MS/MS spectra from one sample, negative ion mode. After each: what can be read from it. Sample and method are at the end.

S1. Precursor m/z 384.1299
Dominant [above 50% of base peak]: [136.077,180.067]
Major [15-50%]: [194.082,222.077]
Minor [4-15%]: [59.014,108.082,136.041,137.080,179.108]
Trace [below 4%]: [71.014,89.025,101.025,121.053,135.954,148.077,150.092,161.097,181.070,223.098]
C17H22NO9-; most likely C17H23NO9 as [M-H]-. No structure assigned. Collision energy 27.5.
Assigned peaks: 222.077 = C11H12NO4-; 194.082 = C10H12NO3-; 180.067 = C9H10NO3-; 179.108 = C11H15O2-; 136.077 = C8H10NO-; 136.041 = C7H6NO2-; 108.082 = C7H10N-; 59.014 = C2H3O2-

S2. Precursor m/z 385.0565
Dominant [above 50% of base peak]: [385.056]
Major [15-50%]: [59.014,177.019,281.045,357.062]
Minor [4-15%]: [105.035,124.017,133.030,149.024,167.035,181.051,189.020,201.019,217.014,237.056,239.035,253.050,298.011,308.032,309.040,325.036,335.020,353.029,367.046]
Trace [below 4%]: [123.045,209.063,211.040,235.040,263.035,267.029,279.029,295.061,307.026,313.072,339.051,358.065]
Composition C19H13O9-; not identified further. Collision energy 27.5.
Assigned peaks: 385.056 = C19H13O9- precursor; 367.046 = C19H11O8- loss of H2O; 357.062 = C18H13O8- loss of CO; 339.051 = C18H11O7- loss of CH2O2; 325.036 = C17H9O7- loss of C2H4O2; 313.072 = C17H13O6- loss of C2O3; 309.040 = C17H9O6- loss of C2H4O3; 295.061 = C17H11O5- loss of C2H2O4; 253.050 = C15H9O4-; 237.056 = C15H9O3-; 211.040 = C13H7O3-; 177.019 = C9H5O4-; 167.035 = C8H7O4-; 149.024 = C8H5O3-; 133.030 = C8H5O2-; 124.017 = C6H4O3-•; 123.045 = C7H7O2-; 105.035 = C7H5O-; 59.014 = C2H3O2-

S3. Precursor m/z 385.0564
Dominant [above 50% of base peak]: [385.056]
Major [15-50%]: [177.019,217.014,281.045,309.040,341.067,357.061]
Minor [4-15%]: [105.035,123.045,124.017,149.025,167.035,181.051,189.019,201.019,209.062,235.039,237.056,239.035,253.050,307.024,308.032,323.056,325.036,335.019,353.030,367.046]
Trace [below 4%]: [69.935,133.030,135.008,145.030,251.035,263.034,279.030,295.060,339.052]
Composition C19H13O9-; not identified further. Collision energy 27.5.
Assigned peaks: 385.056 = C19H13O9- precursor; 367.046 = C19H11O8- loss of H2O; 357.061 = C18H13O8- loss of CO; 341.067 = C18H13O7- loss of CO2; 339.052 = C18H11O7- loss of CH2O2; 325.036 = C17H9O7- loss of C2H4O2; 281.045 = C16H9O5-; 237.056 = C15H9O3-; 209.062 = C14H9O2-; 177.019 = C9H5O4-; 167.035 = C8H7O4-; 149.025 = C8H5O3-; 145.030 = C9H5O2-; 133.030 = C8H5O2-; 124.017 = C6H4O3-•; 123.045 = C7H7O2-; 105.035 = C7H5O-

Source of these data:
Organism listed for the study: Adiantum capillus-veneris
Acquired on: Q Exactive
Study: Reference metabolome of Adiantum capillus-veneris, several tissues, redundant spectra removed
